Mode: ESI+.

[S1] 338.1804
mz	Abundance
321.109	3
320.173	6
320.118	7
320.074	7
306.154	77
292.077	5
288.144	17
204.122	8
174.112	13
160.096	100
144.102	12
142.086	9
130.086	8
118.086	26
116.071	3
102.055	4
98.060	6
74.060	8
Composition C14H28NO8+; not identified further. Confidence 1.00. tR 1.2 min.
Peak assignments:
74.060 = C3H8NO+
98.060 = C5H8NO+
118.086 = C5H12NO2+
130.086 = C6H12NO2+
142.086 = C7H12NO2+
144.102 = C7H14NO2+
160.096 = C7H14NO3+
174.112 = C8H16NO3+
204.122 = C9H18NO4+
288.144 = C13H22NO6+ loss of CH6O2
306.154 = C13H24NO7+ loss of CH4O

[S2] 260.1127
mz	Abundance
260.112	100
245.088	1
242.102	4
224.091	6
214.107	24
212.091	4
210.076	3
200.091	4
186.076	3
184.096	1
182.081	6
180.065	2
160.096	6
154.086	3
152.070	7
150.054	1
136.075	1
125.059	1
Likely formula C11H17NO6 ([M+H]+, ion C11H18NO6+). Confidence 0.95. tR 1.3 min.
Peak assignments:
152.070 = C8H10NO2+
154.086 = C8H12NO2+
160.096 = C7H14NO3+
180.065 = C9H10NO3+ loss of C2H8O3
182.081 = C9H12NO3+ loss of C2H6O3
184.096 = C9H14NO3+ loss of C2H4O3
186.076 = C8H12NO4+ loss of C3H6O2
200.091 = C9H14NO4+ loss of C2H4O2
210.076 = C10H12NO4+ loss of CH6O2
212.091 = C10H14NO4+ loss of CH4O2
214.107 = C10H16NO4+ loss of CH2O2
224.091 = C11H14NO4+ loss of 2 H2O
242.102 = C11H16NO5+ loss of H2O
260.112 = precursor

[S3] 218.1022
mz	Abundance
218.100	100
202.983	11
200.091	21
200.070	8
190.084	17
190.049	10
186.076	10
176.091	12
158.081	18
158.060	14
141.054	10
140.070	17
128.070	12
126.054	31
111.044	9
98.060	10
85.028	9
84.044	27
Composition C9H16NO5+; not identified further. May be an in-source fragment. Confidence 0.99. tR 1.3 min.
Peak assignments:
84.044 = C4H6NO+
85.028 = C4H5O2+
98.060 = C5H8NO+
111.044 = C6H7O2+
126.054 = C6H8NO2+ loss of C3H8O3
128.070 = C6H10NO2+ loss of C3H6O3
140.070 = C7H10NO2+ loss of C2H6O3
141.054 = C7H9O3+ loss of C2H7NO2
158.081 = C7H12NO3+ loss of C2H4O2
176.091 = C7H14NO4+ loss of C2H2O
186.076 = C8H12NO4+ loss of CH4O
200.091 = C9H14NO4+ loss of H2O
218.100 = precursor

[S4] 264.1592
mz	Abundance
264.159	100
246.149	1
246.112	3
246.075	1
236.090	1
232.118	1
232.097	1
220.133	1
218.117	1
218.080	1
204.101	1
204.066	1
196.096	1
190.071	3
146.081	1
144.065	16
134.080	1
Composition C15H22NO3+; not identified further. Confidence 0.94. tR 1.4 min.
Peak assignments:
144.065 = C6H10NO3+
204.101 = C12H14NO2+ loss of C3H8O
218.117 = C13H16NO2+ loss of C2H6O
264.159 = precursor

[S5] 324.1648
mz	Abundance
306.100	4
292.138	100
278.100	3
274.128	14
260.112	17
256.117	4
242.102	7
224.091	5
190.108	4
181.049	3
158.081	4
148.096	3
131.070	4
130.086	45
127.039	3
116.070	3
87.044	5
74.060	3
Likely formula C13H25NO8 ([M+H]+, ion C13H26NO8+). Likely class: Organooxygen compounds. Confidence 0.96. tR 1.5 min.
Peak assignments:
87.044 = C4H7O2+
130.086 = C6H12NO2+
158.081 = C7H12NO3+
224.091 = C11H14NO4+
242.102 = C11H16NO5+ loss of C2H10O3
256.117 = C12H18NO5+ loss of CH8O3
260.112 = C11H18NO6+ loss of C2H8O2
274.128 = C12H20NO6+ loss of CH6O2
292.138 = C12H22NO7+ loss of CH4O

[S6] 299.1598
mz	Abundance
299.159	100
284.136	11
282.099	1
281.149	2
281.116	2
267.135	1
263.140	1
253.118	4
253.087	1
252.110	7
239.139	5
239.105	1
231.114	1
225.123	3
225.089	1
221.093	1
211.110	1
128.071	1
Likely formula C14H22N2O5 ([M+H]+, ion C14H23N2O5+). Confidence 0.94. tR 1.6 min.
Peak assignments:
128.071 = C6H10NO2+
225.123 = C11H17N2O3+ loss of C3H6O2
239.139 = C12H19N2O3+ loss of C2H4O2
252.110 = C12H16N2O4+•
253.118 = C12H17N2O4+ loss of C2H6O
281.149 = C14H21N2O4+ loss of H2O
284.136 = C13H20N2O5+•
299.159 = precursor

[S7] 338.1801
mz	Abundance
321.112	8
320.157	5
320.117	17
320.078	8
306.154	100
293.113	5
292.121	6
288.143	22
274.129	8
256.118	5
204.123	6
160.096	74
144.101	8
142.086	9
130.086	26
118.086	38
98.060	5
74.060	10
Likely formula C14H27NO8 ([M+H]+, ion C14H28NO8+). Confidence 0.97. tR 1.6 min.
Peak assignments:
74.060 = C3H8NO+
98.060 = C5H8NO+
118.086 = C5H12NO2+
130.086 = C6H12NO2+
142.086 = C7H12NO2+
144.101 = C7H14NO2+
160.096 = C7H14NO3+
204.123 = C9H18NO4+
256.118 = C12H18NO5+ loss of C2H10O3
288.143 = C13H22NO6+ loss of CH6O2
306.154 = C13H24NO7+ loss of CH4O

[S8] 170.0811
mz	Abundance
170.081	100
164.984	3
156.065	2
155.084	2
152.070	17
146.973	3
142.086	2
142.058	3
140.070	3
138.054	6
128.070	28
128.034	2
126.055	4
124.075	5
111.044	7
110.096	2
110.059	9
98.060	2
Composition C8H12NO3+; not identified further. Confidence 1.00. tR 1.7 min.
Peak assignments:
98.060 = C5H8NO+ loss of C3H4O2
110.059 = C6H8NO+ loss of C2H4O2
111.044 = C6H7O2+ loss of C2H5NO
124.075 = C7H10NO+ loss of CH2O2
126.055 = C6H8NO2+ loss of C2H4O
128.034 = C5H6NO3+ loss of C3H6
128.070 = C6H10NO2+ loss of C2H2O
138.054 = C7H8NO2+ loss of CH4O
140.070 = C7H10NO2+ loss of CH2O
142.086 = C7H12NO2+ loss of CO
152.070 = C8H10NO2+ loss of H2O
156.065 = C7H10NO3+ loss of CH2
170.081 = precursor

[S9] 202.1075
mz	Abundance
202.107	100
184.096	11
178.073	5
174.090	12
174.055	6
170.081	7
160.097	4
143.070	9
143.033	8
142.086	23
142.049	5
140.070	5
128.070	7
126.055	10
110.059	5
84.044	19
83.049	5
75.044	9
Composition C9H16NO4+; not identified further. Confidence 1.00. tR 1.8 min.
Peak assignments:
75.044 = C3H7O2+
83.049 = C5H7O+
84.044 = C4H6NO+
110.059 = C6H8NO+ loss of C3H8O3
126.055 = C6H8NO2+ loss of C3H8O2
128.070 = C6H10NO2+ loss of C3H6O2
140.070 = C7H10NO2+ loss of C2H6O2
142.049 = C6H8NO3+ loss of C3H8O
142.086 = C7H12NO2+ loss of C2H4O2
143.033 = C6H7O4+ loss of C3H9N
143.070 = C7H11O3+ loss of C2H5NO
160.097 = C7H14NO3+ loss of C2H2O
170.081 = C8H12NO3+ loss of CH4O
184.096 = C9H14NO3+ loss of H2O
202.107 = precursor

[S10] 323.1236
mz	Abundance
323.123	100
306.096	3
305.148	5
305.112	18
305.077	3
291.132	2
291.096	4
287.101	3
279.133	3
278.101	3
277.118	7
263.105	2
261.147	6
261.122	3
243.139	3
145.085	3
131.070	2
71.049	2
Composition C15H19N2O6+; not identified further. Confidence 0.99. tR 1.8 min.
Peak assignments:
71.049 = C4H7O+
131.070 = C6H11O3+
145.085 = C7H13O3+
261.122 = C14H17N2O3+ loss of CH2O3
277.118 = C14H17N2O4+ loss of CH2O2
278.101 = C14H16NO5+ loss of CH3NO
279.133 = C14H19N2O4+ loss of CO2
287.101 = C15H15N2O4+ loss of 2 H2O
291.096 = C14H15N2O5+ loss of CH4O
305.112 = C15H17N2O5+ loss of H2O
306.096 = C15H16NO6+ loss of NH3
323.123 = precursor

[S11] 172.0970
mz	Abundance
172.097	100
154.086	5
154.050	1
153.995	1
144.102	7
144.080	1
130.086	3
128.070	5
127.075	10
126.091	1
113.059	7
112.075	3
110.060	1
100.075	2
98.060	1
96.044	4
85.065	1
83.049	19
Best ion formula, uncertain: C8H14NO3+. Confidence 0.85. tR 1.9 min.
Peak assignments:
83.049 = C5H7O+ loss of C3H7NO2
85.065 = C5H9O+ loss of C3H5NO2
96.044 = C5H6NO+ loss of C3H8O2
98.060 = C5H8NO+ loss of C3H6O2
100.075 = C5H10NO+ loss of C3H4O2
110.060 = C6H8NO+ loss of C2H6O2
112.075 = C6H10NO+ loss of C2H4O2
113.059 = C6H9O2+ loss of C2H5NO
126.091 = C7H12NO+ loss of CH2O2
127.075 = C7H11O2+ loss of CH3NO
128.070 = C6H10NO2+ loss of C2H4O
130.086 = C6H12NO2+ loss of C2H2O
144.102 = C7H14NO2+ loss of CO
154.086 = C8H12NO2+ loss of H2O
172.097 = precursor

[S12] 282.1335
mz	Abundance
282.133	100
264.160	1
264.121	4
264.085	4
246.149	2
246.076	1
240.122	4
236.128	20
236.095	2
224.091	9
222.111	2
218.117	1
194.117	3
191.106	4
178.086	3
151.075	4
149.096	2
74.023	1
Likely formula C14H19NO5 ([M+H]+, ion C14H20NO5+). Confidence 0.91. tR 2.0 min.
Possible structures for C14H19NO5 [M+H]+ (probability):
CC(=O)C=CC=C(C)C1CNC(C(=O)O)C1CC(=O)O (in silico), p=22%
something else, p=78%
Peak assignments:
74.023 = C2H4NO2+
149.096 = C10H13O+
151.075 = C9H11O2+
178.086 = C10H12NO2+
191.106 = C12H15O2+ loss of C2H5NO3
194.117 = C11H16NO2+ loss of C3H4O3
218.117 = C13H16NO2+ loss of CH2O2 + H2O
222.111 = C12H16NO3+ loss of C2H4O2
224.091 = C11H14NO4+ loss of C3H6O
236.128 = C13H18NO3+ loss of CH2O2
240.122 = C12H18NO4+ loss of C2H2O
264.121 = C14H18NO4+ loss of H2O
282.133 = precursor

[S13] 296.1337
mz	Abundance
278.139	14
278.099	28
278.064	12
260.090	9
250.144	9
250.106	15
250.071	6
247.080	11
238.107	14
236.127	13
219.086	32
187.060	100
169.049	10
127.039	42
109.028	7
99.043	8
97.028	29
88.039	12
Likely formula C11H18O8 ([M+NH4]+, ion C11H22NO8+). Confidence 0.91. tR 2.0 min.
Peak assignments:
97.028 = C5H5O2+
99.043 = C5H7O2+
109.028 = C6H5O2+
127.039 = C6H7O3+
169.049 = C8H9O4+
187.060 = C8H11O5+
219.086 = C9H15O6+ loss of C2H7NO2
247.080 = C10H15O7+ loss of CH7NO

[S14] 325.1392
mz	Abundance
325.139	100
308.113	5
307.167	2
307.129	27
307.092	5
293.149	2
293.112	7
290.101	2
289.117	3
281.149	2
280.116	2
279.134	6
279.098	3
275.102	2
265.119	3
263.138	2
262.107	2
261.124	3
Likely formula C15H20N2O6 ([M+H]+, ion C15H21N2O6+). Confidence 0.80. tR 2.3 min.
Peak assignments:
262.107 = C14H16NO4+ loss of CH5NO2
263.138 = C14H19N2O3+ loss of CH2O3
275.102 = C14H15N2O4+ loss of CH6O2
279.098 = C13H15N2O5+ loss of C2H6O
279.134 = C14H19N2O4+ loss of CH2O2
280.116 = C14H18NO5+ loss of CH3NO
281.149 = C14H21N2O4+ loss of CO2
289.117 = C15H17N2O4+ loss of 2 H2O
290.101 = C15H16NO5+ loss of H2O + NH3
293.112 = C14H17N2O5+ loss of CH4O
307.129 = C15H19N2O5+ loss of H2O
308.113 = C15H18NO6+ loss of NH3
325.139 = precursor

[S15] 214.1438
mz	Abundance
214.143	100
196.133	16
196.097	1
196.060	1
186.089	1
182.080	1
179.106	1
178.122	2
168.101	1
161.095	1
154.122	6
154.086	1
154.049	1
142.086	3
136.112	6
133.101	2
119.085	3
Likely formula C11H19NO3 ([M+H]+, ion C11H20NO3+). Confidence 0.98. tR 2.3 min.
Peak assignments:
119.085 = C9H11+ loss of C2H9NO3
133.101 = C10H13+ loss of CH7NO3
136.112 = C9H14N+ loss of C2H6O3
142.086 = C7H12NO2+ loss of C4H8O
154.086 = C8H12NO2+ loss of C3H8O
154.122 = C9H16NO+ loss of C2H4O2
178.122 = C11H16NO+ loss of 2 H2O
179.106 = C11H15O2+ loss of H2O + NH3
196.133 = C11H18NO2+ loss of H2O
214.143 = precursor

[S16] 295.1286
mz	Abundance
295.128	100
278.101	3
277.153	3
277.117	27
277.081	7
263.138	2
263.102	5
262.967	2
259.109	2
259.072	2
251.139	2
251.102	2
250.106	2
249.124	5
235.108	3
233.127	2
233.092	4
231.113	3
Composition C14H19N2O5+; not identified further. Confidence 1.00. tR 2.5 min.
Peak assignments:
233.092 = C12H13N2O3+ loss of C2H6O2
233.127 = C13H17N2O2+ loss of CH2O3
235.108 = C12H15N2O3+ loss of C2H4O2
250.106 = C13H16NO4+ loss of CH3NO
251.102 = C12H15N2O4+ loss of C2H4O
251.139 = C13H19N2O3+ loss of CO2
263.102 = C13H15N2O4+ loss of CH4O
277.117 = C14H17N2O4+ loss of H2O
278.101 = C14H16NO5+ loss of NH3
295.128 = precursor

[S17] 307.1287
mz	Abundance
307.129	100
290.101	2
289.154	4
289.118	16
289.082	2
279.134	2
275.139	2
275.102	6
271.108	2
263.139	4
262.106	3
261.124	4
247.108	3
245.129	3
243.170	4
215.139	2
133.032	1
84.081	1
Composition C15H19N2O5+; not identified further. Confidence 0.99. tR 2.5 min.
Peak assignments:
84.081 = C5H10N+
245.129 = C14H17N2O2+ loss of CH2O3
262.106 = C14H16NO4+ loss of CH3NO
263.139 = C14H19N2O3+ loss of CO2
271.108 = C15H15N2O3+ loss of 2 H2O
275.102 = C14H15N2O4+ loss of CH4O
279.134 = C14H19N2O4+ loss of CO
289.118 = C15H17N2O4+ loss of H2O
290.101 = C15H16NO5+ loss of NH3
307.129 = precursor

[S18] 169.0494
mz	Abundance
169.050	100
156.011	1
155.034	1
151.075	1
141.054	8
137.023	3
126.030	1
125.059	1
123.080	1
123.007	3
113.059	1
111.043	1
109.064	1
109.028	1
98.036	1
Composition C8H9O4+; not identified further. Confidence 1.00. tR 2.7 min.
Peak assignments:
109.028 = C6H5O2+ loss of C2H4O2
111.043 = C6H7O2+ loss of C2H2O2
113.059 = C6H9O2+ loss of C2O2
125.059 = C7H9O2+ loss of CO2
126.030 = C6H6O3+•
137.023 = C7H5O3+ loss of CH4O
141.054 = C7H9O3+ loss of CO
155.034 = C7H7O4+ loss of CH2
169.050 = precursor

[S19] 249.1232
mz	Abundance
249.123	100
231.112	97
Composition C13H17N2O3+; not identified further. Confidence 0.96. tR 2.7 min.
Peak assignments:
231.112 = C13H15N2O2+ loss of H2O
249.123 = precursor

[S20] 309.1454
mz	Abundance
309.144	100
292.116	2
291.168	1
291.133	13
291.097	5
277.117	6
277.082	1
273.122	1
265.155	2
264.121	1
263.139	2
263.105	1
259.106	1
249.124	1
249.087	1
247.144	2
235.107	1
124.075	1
Composition C15H21N2O5+; not identified further. Confidence 1.00. tR 2.7 min.
Peak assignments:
124.075 = C7H10NO+
235.107 = C12H15N2O3+ loss of C3H6O2
247.144 = C14H19N2O2+ loss of CH2O3
249.087 = C12H13N2O4+ loss of C3H8O
249.124 = C13H17N2O3+ loss of C2H4O2
259.106 = C14H15N2O3+ loss of CH6O2
263.139 = C14H19N2O3+ loss of CH2O2
264.121 = C14H18NO4+ loss of CH3NO
265.155 = C14H21N2O3+ loss of CO2
273.122 = C15H17N2O3+ loss of 2 H2O
277.117 = C14H17N2O4+ loss of CH4O
291.133 = C15H19N2O4+ loss of H2O
309.144 = precursor

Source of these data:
Source given for the study: environmental samples
MS platform: LTQ Orbitrap Elite
Preparation in this study: Seawater dissolved organic matter extracted by PPL solid-phase extraction; DDA LC-MS/MS in positive mode on an LTQ Orbitrap Elite.
Material: seawater dissolved organic matter
Extract: PPL solid-phase extraction
Method: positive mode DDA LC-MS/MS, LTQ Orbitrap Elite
Setting: coastal pier, diel sampling
Dataset: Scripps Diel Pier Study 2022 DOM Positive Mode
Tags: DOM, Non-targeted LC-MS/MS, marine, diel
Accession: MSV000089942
